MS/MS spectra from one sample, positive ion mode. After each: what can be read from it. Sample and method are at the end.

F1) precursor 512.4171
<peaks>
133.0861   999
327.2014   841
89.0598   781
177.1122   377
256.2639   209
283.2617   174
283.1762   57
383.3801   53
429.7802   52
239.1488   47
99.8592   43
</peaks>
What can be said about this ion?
Assigned ions: 327.2014 C14H31O8+, 177.1122 C8H17O4+, 133.0861 C6H13O3+, 89.0598 C4H9O2+. The ion is C26H58NO8+.

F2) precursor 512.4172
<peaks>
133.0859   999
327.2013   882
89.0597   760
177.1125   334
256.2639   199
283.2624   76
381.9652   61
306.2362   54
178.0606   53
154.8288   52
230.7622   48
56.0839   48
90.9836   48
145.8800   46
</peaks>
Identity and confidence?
Ion C26H58NO8+, likely [M+NH4]+ of C26H54O8; structure open. Class: Organooxygen compounds.
Chance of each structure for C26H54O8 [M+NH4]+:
  Dodecylheptaglycol, CCCCCCCCCCCCOCCOCCOCCOCCOCCOCCOCCO, p=0.30
  CCCCCCCCCCC(C)OCCOCCOCCOCCOCCOCCOCCO (in silico), p=0.05
  other, p=0.65

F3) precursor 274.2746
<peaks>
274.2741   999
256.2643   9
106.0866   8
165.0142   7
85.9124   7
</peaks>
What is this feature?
Fragments: 256.2643 C16H34NO+, 106.0866 C4H12NO2+. The ion is C16H36NO2+.
Chance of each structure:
  Lauryldiethanolamine, CCCCCCCCCCCCN(CCO)CCO as [M+H]+, p=0.14
  Methyl pentadecanoate, CCCCCCCCCCCCCCC(=O)OC as [M+NH4]+, p=0.06
  other, p=0.80

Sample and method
Species: Homo sapiens
MS platform: Thermo Q Exactive Orbitrap
Study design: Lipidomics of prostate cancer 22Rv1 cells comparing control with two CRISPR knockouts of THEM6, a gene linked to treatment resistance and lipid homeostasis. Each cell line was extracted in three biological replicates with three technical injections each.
Strain: 22Rv1
Material: prostate cancer cells
Extract: butanol-methanol 1:1
Genotype: wild type control
Run details: condition: 22rv1_CTL
Project: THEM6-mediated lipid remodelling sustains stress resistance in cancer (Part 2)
